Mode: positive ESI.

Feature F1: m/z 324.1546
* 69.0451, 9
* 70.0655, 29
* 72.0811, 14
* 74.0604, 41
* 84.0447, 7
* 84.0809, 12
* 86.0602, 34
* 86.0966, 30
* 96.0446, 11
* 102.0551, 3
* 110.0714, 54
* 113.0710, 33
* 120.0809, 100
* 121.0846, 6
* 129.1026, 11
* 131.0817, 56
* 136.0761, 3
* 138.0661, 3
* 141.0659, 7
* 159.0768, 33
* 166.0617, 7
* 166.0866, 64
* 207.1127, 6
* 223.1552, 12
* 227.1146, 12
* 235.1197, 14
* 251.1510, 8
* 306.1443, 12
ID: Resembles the [M+H]+ spectrum of Glu-Val-Phe (CC(C)C(NC(=O)C(N)CCC(=O)O)C(=O)NC(Cc1ccccc1)C(=O)O, m/z 394.1973); the precursor differs by -C4H6O. (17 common, 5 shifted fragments) Likely C15H21N3O5, observed as [M+H]+. Treat the relationship as a lead only. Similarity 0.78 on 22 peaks. RT 1.0 min.
Peak assignments: 70.0655 = C4H8N+; 72.0811 = C4H10N+; 74.0604 = C3H8NO+; 84.0447 = C4H6NO+; 84.0809 = C5H10N+; 86.0602 = C4H8NO+; 86.0966 = C5H12N+; 96.0446 = C5H6NO+; 102.0551 = C4H8NO2+; 110.0714 = C5H8N3+; 113.0710 = C5H9N2O+; 120.0809 = C8H10N+; 131.0817 = C5H11N2O2+ (loss of C10H11NO3); 136.0761 = C8H10NO+ (loss of C7H12N2O4); 141.0659 = C6H9N2O2+ (loss of C9H13NO3); 159.0768 = C6H11N2O3+ (loss of C9H11NO2); 166.0866 = C9H12NO2+ (loss of C6H10N2O3)

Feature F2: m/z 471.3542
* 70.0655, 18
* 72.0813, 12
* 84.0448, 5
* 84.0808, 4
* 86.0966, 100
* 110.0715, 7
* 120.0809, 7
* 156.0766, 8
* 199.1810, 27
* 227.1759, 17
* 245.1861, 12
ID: Ion formula C24H47N4O5+; adduct and structure open. RT 3.6 min.
Peak assignments: 70.0655 = C4H8N+; 72.0813 = C4H10N+; 84.0448 = C4H6NO+; 84.0808 = C5H10N+; 86.0966 = C5H12N+; 110.0715 = C5H8N3+; 120.0809 = C8H10N+; 156.0766 = C6H10N3O2+; 199.1810 = C11H23N2O+; 227.1759 = C12H23N2O2+; 245.1861 = C12H25N2O3+

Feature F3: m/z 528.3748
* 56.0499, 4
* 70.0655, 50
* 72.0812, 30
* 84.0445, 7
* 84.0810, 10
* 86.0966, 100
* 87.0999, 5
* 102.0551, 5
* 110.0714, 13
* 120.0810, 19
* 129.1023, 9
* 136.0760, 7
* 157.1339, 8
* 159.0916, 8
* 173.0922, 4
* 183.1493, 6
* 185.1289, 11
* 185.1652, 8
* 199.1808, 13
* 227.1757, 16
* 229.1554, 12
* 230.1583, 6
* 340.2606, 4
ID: Likely formula C26H49N5O6 ([M+H]+, ion C26H50N5O6+). RT 3.6 min.
Peak assignments: 56.0499 = C3H6N+; 70.0655 = C4H8N+; 72.0812 = C4H10N+; 84.0445 = C4H6NO+; 84.0810 = C5H10N+; 86.0966 = C5H12N+; 102.0551 = C4H8NO2+; 110.0714 = C5H8N3+; 120.0810 = C8H10N+; 136.0760 = C8H10NO+; 157.1339 = C8H17N2O+; 159.0916 = C10H11N2+; 183.1493 = C10H19N2O+; 185.1289 = C9H17N2O2+; 185.1652 = C10H21N2O+; 199.1808 = C11H23N2O+; 227.1757 = C12H23N2O2+; 229.1554 = C11H21N2O3+

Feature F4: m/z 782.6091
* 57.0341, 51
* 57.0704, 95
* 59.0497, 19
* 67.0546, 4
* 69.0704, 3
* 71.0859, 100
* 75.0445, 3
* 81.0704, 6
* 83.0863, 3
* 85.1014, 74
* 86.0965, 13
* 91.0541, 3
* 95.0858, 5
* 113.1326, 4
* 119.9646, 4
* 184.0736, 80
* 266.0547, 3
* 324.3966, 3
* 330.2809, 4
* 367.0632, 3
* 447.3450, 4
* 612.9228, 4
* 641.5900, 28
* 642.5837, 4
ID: Precursor ion composition C45H85NO7P+; no structure assigned. RT 8.8 min.
Peak assignments: 57.0341 = C3H5O+; 57.0704 = C4H9+; 59.0497 = C3H7O+; 67.0546 = C5H7+; 71.0859 = C5H11+; 81.0704 = C6H9+; 85.1014 = C6H13+; 86.0965 = C5H12N+; 95.0858 = C7H11+; 184.0736 = C5H15NO4P+; 330.2809 = C22H36NO+; 641.5900 = C43H77O3+ (loss of C2H8NO4P)

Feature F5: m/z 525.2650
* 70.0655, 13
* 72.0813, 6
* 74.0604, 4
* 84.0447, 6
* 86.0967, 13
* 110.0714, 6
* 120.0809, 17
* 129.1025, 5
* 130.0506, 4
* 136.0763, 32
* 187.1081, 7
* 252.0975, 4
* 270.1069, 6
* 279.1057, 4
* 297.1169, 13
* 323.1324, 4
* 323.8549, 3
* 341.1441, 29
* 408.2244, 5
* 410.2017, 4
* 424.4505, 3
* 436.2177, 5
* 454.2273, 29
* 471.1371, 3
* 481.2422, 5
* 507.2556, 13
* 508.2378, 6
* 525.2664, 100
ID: Likely formula C21H38N6O8 ([M+Na]+, ion C21H38N6NaO8+). RT 0.9 min.
Peak assignments: 70.0655 = C4H8N+; 72.0813 = C4H10N+; 74.0604 = C3H8NO+; 84.0447 = C4H6NO+; 86.0967 = C5H12N+; 110.0714 = C5H8N3+; 120.0809 = C8H10N+; 130.0506 = C5H8NO3+; 136.0763 = C8H10NO+; 187.1081 = C8H15N2O3+; 252.0975 = C11H14N3O4+; 270.1069 = C9H17N3NaO5+; 341.1441 = C12H22N4NaO6+ (loss of C9H16N2O2); 408.2244 = C19H30N5O5+ (loss of C2H8NNaO3); 410.2017 = C16H29N5NaO6+ (loss of C5H9NO2); 454.2273 = C18H33N5NaO7+ (loss of C3H5NO); 507.2556 = C21H36N6NaO7+ (loss of H2O); 508.2378 = C21H35N5NaO8+ (loss of NH3); 525.2664 = C21H38N6NaO8+ (precursor)

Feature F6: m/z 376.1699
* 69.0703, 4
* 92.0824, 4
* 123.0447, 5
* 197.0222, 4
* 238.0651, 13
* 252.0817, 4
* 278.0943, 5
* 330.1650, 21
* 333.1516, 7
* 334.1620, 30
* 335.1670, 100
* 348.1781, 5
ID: No annotation. RT 7.9 min.

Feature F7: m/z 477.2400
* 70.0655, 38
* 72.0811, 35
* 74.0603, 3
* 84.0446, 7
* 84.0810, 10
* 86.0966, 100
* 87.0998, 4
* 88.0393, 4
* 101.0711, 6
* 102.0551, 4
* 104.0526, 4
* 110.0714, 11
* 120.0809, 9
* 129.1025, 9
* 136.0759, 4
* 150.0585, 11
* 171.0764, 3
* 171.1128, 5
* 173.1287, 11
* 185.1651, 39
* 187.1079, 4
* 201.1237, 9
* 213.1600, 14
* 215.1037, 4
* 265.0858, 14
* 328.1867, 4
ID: Likely formula C20H36N4O7S ([M+H]+, ion C20H37N4O7S+). RT 2.4 min.
Peak assignments: 70.0655 = C4H8N+; 72.0811 = C4H10N+; 84.0446 = C4H6NO+; 84.0810 = C5H10N+; 86.0966 = C5H12N+; 101.0711 = C4H9N2O+; 110.0714 = C5H8N3+; 120.0809 = C8H10N+; 136.0759 = C8H10NO+; 150.0585 = C5H12NO2S+; 171.1128 = C8H15N2O2+; 173.1287 = C8H17N2O2+; 185.1651 = C10H21N2O+; 201.1237 = C9H17N2O3+; 213.1600 = C11H21N2O2+; 265.0858 = C9H17N2O5S+; 328.1867 = C15H26N3O5+ (loss of C5H11NO2S)

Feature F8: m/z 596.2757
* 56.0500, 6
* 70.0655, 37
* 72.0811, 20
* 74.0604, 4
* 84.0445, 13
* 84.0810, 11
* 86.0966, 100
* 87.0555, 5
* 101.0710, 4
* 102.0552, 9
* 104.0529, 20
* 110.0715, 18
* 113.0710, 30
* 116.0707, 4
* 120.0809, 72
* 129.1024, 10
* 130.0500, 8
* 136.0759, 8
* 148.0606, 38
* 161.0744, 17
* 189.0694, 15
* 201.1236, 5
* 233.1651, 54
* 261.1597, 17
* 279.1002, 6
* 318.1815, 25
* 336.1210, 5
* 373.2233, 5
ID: Likely formula C27H41N5O8S ([M+H]+, ion C27H42N5O8S+). Class: Polypeptides. RT 2.9 min.
Peak assignments: 56.0500 = C3H6N+; 70.0655 = C4H8N+; 72.0811 = C4H10N+; 84.0445 = C4H6NO+; 84.0810 = C5H10N+; 86.0966 = C5H12N+; 87.0555 = C3H7N2O+; 102.0552 = C4H8NO2+; 104.0529 = C4H10NS+; 110.0715 = C5H8N3+; 113.0710 = C5H9N2O+; 116.0707 = C5H10NO2+; 120.0809 = C8H10N+; 130.0500 = C5H8NO3+; 136.0759 = C8H10NO+; 148.0606 = C5H10NO4+; 161.0744 = C6H13N2OS+; 201.1236 = C9H17N2O3+; 233.1651 = C14H21N2O+; 261.1597 = C15H21N2O2+; 318.1815 = C17H24N3O3+

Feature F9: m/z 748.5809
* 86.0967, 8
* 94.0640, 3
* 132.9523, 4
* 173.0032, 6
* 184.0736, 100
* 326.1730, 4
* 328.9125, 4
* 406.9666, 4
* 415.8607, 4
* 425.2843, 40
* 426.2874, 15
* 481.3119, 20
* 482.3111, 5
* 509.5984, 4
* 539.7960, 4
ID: Level 3: PC 33:0 | C41H82NO8P | [M+H]+. RT 8.2 min.
Peak assignments: 86.0967 = C5H12N+; 184.0736 = C5H15NO4P+; 326.1730 = C13H29NO6P+

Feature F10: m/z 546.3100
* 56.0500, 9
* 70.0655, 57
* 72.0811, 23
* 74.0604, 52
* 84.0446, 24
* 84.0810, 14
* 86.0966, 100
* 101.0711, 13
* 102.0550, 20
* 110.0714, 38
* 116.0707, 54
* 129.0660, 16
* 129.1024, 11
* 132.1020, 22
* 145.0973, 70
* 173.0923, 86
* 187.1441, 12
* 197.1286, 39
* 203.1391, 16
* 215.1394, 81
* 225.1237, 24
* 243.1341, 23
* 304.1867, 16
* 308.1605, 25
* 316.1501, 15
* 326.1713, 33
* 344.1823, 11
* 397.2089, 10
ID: Likely formula C24H43N5O9 ([M+H]+, ion C24H44N5O9+). Class: Carboxylic acids and derivatives. RT 2.8 min.
Peak assignments: 56.0500 = C3H6N+; 70.0655 = C4H8N+; 72.0811 = C4H10N+; 74.0604 = C3H8NO+; 84.0446 = C4H6NO+; 84.0810 = C5H10N+; 86.0966 = C5H12N+; 101.0711 = C4H9N2O+; 102.0550 = C4H8NO2+; 110.0714 = C5H8N3+; 116.0707 = C5H10NO2+; 129.0660 = C5H9N2O2+; 132.1020 = C6H14NO2+; 145.0973 = C6H13N2O2+; 173.0923 = C7H13N2O3+; 187.1441 = C9H19N2O2+; 197.1286 = C10H17N2O2+; 203.1391 = C9H19N2O3+; 215.1394 = C10H19N2O3+; 225.1237 = C11H17N2O3+; 243.1341 = C11H19N2O4+; 304.1867 = C13H26N3O5+; 308.1605 = C15H22N3O4+; 316.1501 = C13H22N3O6+; 326.1713 = C15H24N3O5+; 344.1823 = C15H26N3O6+; 397.2089 = C18H29N4O6+ (loss of C6H15NO3)

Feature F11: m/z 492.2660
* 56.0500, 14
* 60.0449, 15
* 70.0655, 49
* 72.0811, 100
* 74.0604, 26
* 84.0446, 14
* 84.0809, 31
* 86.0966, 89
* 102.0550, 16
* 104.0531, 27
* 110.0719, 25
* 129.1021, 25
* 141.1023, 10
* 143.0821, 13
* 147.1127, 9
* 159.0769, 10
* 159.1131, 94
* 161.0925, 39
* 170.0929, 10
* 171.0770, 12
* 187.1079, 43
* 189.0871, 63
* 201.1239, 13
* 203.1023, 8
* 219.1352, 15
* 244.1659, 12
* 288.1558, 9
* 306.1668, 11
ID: Likely formula C20H37N5O9 ([M+H]+, ion C20H38N5O9+). Class: Carboxylic acids and derivatives. RT 0.8 min.
Peak assignments: 56.0500 = C3H6N+; 60.0449 = C2H6NO+; 70.0655 = C4H8N+; 72.0811 = C4H10N+; 74.0604 = C3H8NO+; 84.0446 = C4H6NO+; 84.0809 = C5H10N+; 86.0966 = C5H12N+; 102.0550 = C4H8NO2+; 110.0719 = C5H8N3+; 141.1023 = C7H13N2O+; 143.0821 = C6H11N2O2+; 147.1127 = C6H15N2O2+; 159.0769 = C6H11N2O3+; 159.1131 = C7H15N2O2+; 161.0925 = C6H13N2O3+; 170.0929 = C7H12N3O2+; 171.0770 = C7H11N2O3+; 187.1079 = C8H15N2O3+; 189.0871 = C7H13N2O4+; 201.1239 = C9H17N2O3+; 203.1023 = C8H15N2O4+; 219.1352 = C9H19N2O4+; 244.1659 = C11H22N3O3+; 288.1558 = C12H22N3O5+; 306.1668 = C12H24N3O6+ (loss of C8H14N2O3)
Chance of each structure for C20H37N5O9 [M+H]+: CC(C)C(NC(=O)C(NC(=O)C(CO)NC(=O)C(NC(=O)C(N)CO)C(C)C)C(C)O)C(=O)O (in silico), p=0.19; CC(C)C(NC(=O)C(N)CO)C(=O)NC(CO)C(=O)NC(C(=O)NC(C(=O)O)C(C)O)C(C)C (in silico), p=0.03; other, p=0.78

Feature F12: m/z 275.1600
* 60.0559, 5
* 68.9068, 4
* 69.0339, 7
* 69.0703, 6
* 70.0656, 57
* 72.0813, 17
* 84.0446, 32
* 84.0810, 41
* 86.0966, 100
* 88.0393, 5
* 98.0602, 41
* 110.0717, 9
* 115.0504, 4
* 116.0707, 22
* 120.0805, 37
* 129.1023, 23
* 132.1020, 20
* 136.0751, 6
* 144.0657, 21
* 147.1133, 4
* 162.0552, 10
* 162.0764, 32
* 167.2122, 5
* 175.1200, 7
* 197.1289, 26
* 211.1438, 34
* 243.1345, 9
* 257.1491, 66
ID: Likely formula C12H22N2O5 ([M+H]+, ion C12H23N2O5+). RT 1.2 min.
Peak assignments: 69.0339 = C4H5O+; 69.0703 = C5H9+; 70.0656 = C4H8N+; 72.0813 = C4H10N+; 84.0446 = C4H6NO+ (loss of C8H17NO4); 84.0810 = C5H10N+ (loss of C7H13NO5); 86.0966 = C5H12N+ (loss of C7H11NO5); 88.0393 = C3H6NO2+ (loss of C9H17NO3); 98.0602 = C5H8NO+ (loss of C7H15NO4); 115.0504 = C4H7N2O2+ (loss of C8H16O3); 116.0707 = C5H10NO2+ (loss of C7H13NO3); 120.0805 = C8H10N+ (loss of C4H13NO5); 132.1020 = C6H14NO2+ (loss of C6H9NO3); 136.0751 = C8H10NO+ (loss of C4H13NO4); 144.0657 = C6H10NO3+ (loss of C6H13NO2); 147.1133 = C6H15N2O2+ (loss of C6H8O3); 162.0552 = C9H8NO2+ (loss of C3H15NO3); 162.0764 = C6H12NO4+ (loss of C6H11NO); 197.1289 = C10H17N2O2+ (loss of C2H6O3); 211.1438 = C11H19N2O2+ (loss of CH2O2 + H2O); 243.1345 = C11H19N2O4+ (loss of CH4O); 257.1491 = C12H21N2O4+ (loss of H2O)

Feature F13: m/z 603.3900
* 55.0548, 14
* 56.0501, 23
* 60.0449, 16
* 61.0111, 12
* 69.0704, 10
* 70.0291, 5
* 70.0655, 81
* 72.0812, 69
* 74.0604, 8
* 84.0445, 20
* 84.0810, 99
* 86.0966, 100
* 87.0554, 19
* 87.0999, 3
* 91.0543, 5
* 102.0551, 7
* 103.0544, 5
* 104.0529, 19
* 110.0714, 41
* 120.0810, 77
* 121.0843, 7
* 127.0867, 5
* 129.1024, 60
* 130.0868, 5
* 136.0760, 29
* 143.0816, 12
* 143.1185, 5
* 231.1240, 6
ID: Ion formula C31H51N6O6+; adduct and structure open. RT 4.3 min.
Peak assignments: 55.0548 = C4H7+; 56.0501 = C3H6N+; 60.0449 = C2H6NO+; 69.0704 = C5H9+; 70.0291 = C3H4NO+; 70.0655 = C4H8N+; 72.0812 = C4H10N+; 74.0604 = C3H8NO+; 84.0445 = C4H6NO+; 84.0810 = C5H10N+; 86.0966 = C5H12N+; 87.0554 = C3H7N2O+; 91.0543 = C7H7+; 102.0551 = C4H8NO2+; 103.0544 = C8H7+; 110.0714 = C5H8N3+; 120.0810 = C8H10N+; 127.0867 = C6H11N2O+; 130.0868 = C6H12NO2+; 136.0760 = C8H10NO+; 143.0816 = C6H11N2O2+; 143.1185 = C7H15N2O+

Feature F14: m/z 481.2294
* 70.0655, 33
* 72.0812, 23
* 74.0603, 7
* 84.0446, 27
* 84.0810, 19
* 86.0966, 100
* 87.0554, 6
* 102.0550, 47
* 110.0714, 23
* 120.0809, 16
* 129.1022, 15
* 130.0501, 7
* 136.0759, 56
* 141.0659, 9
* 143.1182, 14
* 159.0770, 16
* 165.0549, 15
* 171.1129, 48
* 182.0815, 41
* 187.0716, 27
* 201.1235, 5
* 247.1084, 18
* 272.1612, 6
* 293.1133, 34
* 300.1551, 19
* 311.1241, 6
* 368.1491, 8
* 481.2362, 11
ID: Likely formula C22H32N4O8 ([M+H]+, ion C22H33N4O8+). Class: Polypeptides. RT 2.1 min.
Peak assignments: 70.0655 = C4H8N+; 72.0812 = C4H10N+; 74.0603 = C3H8NO+; 84.0446 = C4H6NO+; 84.0810 = C5H10N+; 86.0966 = C5H12N+; 87.0554 = C3H7N2O+; 102.0550 = C4H8NO2+; 110.0714 = C5H8N3+; 120.0809 = C8H10N+; 130.0501 = C5H8NO3+; 136.0759 = C8H10NO+; 141.0659 = C6H9N2O2+; 143.1182 = C7H15N2O+; 159.0770 = C6H11N2O3+; 165.0549 = C9H9O3+; 171.1129 = C8H15N2O2+; 182.0815 = C9H12NO3+; 187.0716 = C7H11N2O4+; 201.1235 = C9H17N2O3+; 247.1084 = C13H15N2O3+; 272.1612 = C12H22N3O4+; 293.1133 = C14H17N2O5+ (loss of C8H16N2O3); 300.1551 = C13H22N3O5+ (loss of C9H11NO3); 311.1241 = C14H19N2O6+ (loss of C8H14N2O2); 368.1491 = C21H22NO5+ (loss of CH11N3O3)
Chance of each structure for C22H32N4O8 [M+H]+: CC(C)CC(N)C(=O)NCC(=O)NC(CCC(=O)O)C(=O)NC(Cc1ccc(O)cc1)C(=O)O (in silico), p=0.12; CCC(C)C(N)C(=O)NCC(=O)NC(CCC(=O)O)C(=O)NC(Cc1ccc(O)cc1)C(=O)O (in silico), p=0.04; other, p=0.84

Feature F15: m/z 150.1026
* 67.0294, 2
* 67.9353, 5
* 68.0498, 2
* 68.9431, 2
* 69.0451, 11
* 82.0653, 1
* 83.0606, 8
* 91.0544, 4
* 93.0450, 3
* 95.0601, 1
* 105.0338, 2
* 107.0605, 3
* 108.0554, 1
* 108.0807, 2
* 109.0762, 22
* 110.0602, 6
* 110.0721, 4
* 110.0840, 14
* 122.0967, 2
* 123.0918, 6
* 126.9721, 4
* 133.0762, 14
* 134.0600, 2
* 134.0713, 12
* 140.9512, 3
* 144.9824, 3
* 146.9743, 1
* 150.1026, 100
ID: Ion formula C8H12N3+; adduct and structure open. RT 11.8 min.
Peak assignments: 67.0294 = C3H3N2+ (loss of C5H9N); 68.0498 = C4H6N+ (loss of C4H6N2); 69.0451 = C3H5N2+ (loss of C5H7N); 82.0653 = C5H8N+ (loss of C3H4N2); 83.0606 = C4H7N2+ (loss of C4H5N); 91.0544 = C7H7+ (loss of CH5N3); 93.0450 = C5H5N2+ (loss of C3H7N); 95.0601 = C5H7N2+ (loss of C3H5N); 107.0605 = C6H7N2+ (loss of C2H5N); 108.0554 = C5H6N3+ (loss of C3H6); 108.0807 = C7H10N+ (loss of CH2N2); 109.0762 = C6H9N2+ (loss of C2H3N); 110.0721 = C5H8N3+ (loss of C3H4); 123.0918 = C7H11N2+ (loss of HCN); 133.0762 = C8H9N2+ (loss of NH3); 134.0713 = C7H8N3+ (loss of CH4); 150.1026 = C8H12N3+ (precursor)

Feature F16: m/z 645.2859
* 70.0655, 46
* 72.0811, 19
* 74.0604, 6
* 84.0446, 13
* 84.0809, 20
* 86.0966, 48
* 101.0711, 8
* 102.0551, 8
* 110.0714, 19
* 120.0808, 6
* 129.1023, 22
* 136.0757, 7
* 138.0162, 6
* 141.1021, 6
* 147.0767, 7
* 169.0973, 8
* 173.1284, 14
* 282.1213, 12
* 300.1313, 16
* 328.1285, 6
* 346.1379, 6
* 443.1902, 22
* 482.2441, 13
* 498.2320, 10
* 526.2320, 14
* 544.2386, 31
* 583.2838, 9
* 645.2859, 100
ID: Likely formula C28H42N6O10 ([M+Na]+, ion C28H42N6NaO10+). Class: Polypeptides. Another ion of the same compound would help confirm this. RT 2.4 min.
Peak assignments: 70.0655 = C4H8N+; 72.0811 = C4H10N+; 74.0604 = C3H8NO+; 84.0446 = C4H6NO+; 84.0809 = C5H10N+; 86.0966 = C5H12N+; 101.0711 = C4H9N2O+; 102.0551 = C4H8NO2+; 110.0714 = C5H8N3+; 120.0808 = C8H10N+; 136.0757 = C8H10NO+; 138.0162 = C4H5NNaO3+; 141.1021 = C7H13N2O+; 147.0767 = C5H11N2O3+; 169.0973 = C8H13N2O2+; 173.1284 = C8H17N2O2+; 346.1379 = C15H21N3NaO5+; 526.2320 = C26H32N5O7+ (loss of C2H10NNaO3); 645.2859 = C28H42N6NaO10+ (precursor)

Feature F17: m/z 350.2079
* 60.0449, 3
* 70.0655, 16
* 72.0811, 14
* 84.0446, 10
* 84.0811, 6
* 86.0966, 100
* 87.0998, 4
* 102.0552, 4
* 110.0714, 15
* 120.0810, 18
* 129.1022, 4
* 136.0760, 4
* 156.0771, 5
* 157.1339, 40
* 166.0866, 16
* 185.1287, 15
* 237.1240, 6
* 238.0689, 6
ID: Likely formula C18H27N3O4 ([M+H]+, ion C18H28N3O4+). Class: Polypeptides. RT 2.9 min.
Peak assignments: 70.0655 = C4H8N+; 72.0811 = C4H10N+; 84.0446 = C4H6NO+; 84.0811 = C5H10N+; 86.0966 = C5H12N+; 102.0552 = C4H8NO2+; 110.0714 = C5H8N3+; 120.0810 = C8H10N+; 156.0771 = C6H10N3O2+ (loss of C12H18O2); 157.1339 = C8H17N2O+ (loss of C10H11NO3); 166.0866 = C9H12NO2+ (loss of C9H16N2O2); 185.1287 = C9H17N2O2+ (loss of C9H11NO2); 237.1240 = C12H17N2O3+ (loss of C6H11NO)
Chance of each structure for C18H27N3O4 [M+H]+: Leu-Ala-Phe, CC(C)CC(N)C(=O)NC(C)C(=O)NC(Cc1ccccc1)C(=O)O, p=0.08; Ala-Ile-Phe, CCC(C)C(NC(=O)C(C)N)C(=O)NC(Cc1ccccc1)C(=O)O, p=0.04; other, p=0.88

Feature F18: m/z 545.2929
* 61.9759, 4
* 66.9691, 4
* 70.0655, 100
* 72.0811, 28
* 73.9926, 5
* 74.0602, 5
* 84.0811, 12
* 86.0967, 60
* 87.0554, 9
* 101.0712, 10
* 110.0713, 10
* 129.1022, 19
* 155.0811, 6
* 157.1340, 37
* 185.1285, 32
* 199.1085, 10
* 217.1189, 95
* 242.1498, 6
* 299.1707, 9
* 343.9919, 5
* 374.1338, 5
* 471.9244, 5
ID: Likely formula C23H40N6O9 ([M+H]+, ion C23H41N6O9+). Class: Polypeptides. RT 1.1 min.
Peak assignments: 70.0655 = C4H8N+; 72.0811 = C4H10N+; 74.0602 = C3H8NO+; 84.0811 = C5H10N+; 86.0967 = C5H12N+; 87.0554 = C3H7N2O+; 101.0712 = C4H9N2O+; 110.0713 = C5H8N3+; 155.0811 = C7H11N2O2+; 157.1340 = C8H17N2O+; 185.1285 = C9H17N2O2+; 199.1085 = C9H15N2O3+; 217.1189 = C9H17N2O4+; 242.1498 = C11H20N3O3+

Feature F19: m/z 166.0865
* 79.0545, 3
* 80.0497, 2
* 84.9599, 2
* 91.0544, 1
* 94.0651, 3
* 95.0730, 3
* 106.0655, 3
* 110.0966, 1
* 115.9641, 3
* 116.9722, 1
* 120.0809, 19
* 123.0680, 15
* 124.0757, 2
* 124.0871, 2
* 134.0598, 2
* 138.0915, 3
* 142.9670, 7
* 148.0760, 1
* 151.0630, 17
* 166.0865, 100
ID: Ion formula C9H12NO2+; adduct and structure open. RT 4.0 min.
Peak assignments: 79.0545 = C6H7+ (loss of C3H5NO2); 80.0497 = C5H6N+ (loss of C4H6O2); 91.0544 = C7H7+ (loss of C2H5NO2); 94.0651 = C6H8N+ (loss of C3H4O2); 106.0655 = C7H8N+ (loss of C2H4O2); 110.0966 = C7H12N+ (loss of C2O2); 120.0809 = C8H10N+ (loss of CH2O2); 123.0680 = C7H9NO+•; 124.0757 = C7H10NO+ (loss of C2H2O); 134.0598 = C8H8NO+ (loss of CH4O); 138.0915 = C8H12NO+ (loss of CO); 148.0760 = C9H10NO+ (loss of H2O); 151.0630 = C8H9NO2+•; 166.0865 = C9H12NO2+ (precursor)

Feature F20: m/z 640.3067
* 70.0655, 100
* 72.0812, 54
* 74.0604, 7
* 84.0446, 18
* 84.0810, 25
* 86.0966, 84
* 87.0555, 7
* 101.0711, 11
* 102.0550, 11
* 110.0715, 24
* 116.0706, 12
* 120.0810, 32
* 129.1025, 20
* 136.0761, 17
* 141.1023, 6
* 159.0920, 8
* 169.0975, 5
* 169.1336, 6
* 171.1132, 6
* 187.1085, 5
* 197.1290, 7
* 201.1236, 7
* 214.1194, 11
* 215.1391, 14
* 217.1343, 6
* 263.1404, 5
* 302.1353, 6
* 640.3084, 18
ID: Likely formula C29H43N7O8 ([M+Na]+, ion C29H43N7NaO8+). Class: Polypeptides. Another ion of the same compound would help confirm this. RT 3.1 min.
Peak assignments: 70.0655 = C4H8N+; 72.0812 = C4H10N+; 74.0604 = C3H8NO+; 84.0446 = C4H6NO+; 84.0810 = C5H10N+; 86.0966 = C5H12N+; 87.0555 = C3H7N2O+; 101.0711 = C4H9N2O+; 102.0550 = C4H8NO2+; 110.0715 = C5H8N3+; 116.0706 = C5H10NO2+; 120.0810 = C8H10N+; 136.0761 = C8H10NO+; 141.1023 = C7H13N2O+; 159.0920 = C10H11N2+; 169.0975 = C8H13N2O2+; 169.1336 = C9H17N2O+; 171.1132 = C8H15N2O2+; 187.1085 = C8H15N2O3+; 197.1290 = C10H17N2O2+; 201.1236 = C9H17N2O3+; 214.1194 = C9H16N3O3+; 215.1391 = C10H19N2O3+; 217.1343 = C13H17N2O+; 640.3084 = C29H43N7NaO8+ (precursor)

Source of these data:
Source: Mus musculus
Mass spectrometer: Q Exactive
Preparation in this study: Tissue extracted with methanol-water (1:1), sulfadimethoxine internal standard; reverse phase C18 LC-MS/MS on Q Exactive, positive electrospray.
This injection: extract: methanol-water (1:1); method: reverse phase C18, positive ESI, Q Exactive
Dataset: ABX 3D Mouse Plates 1-16
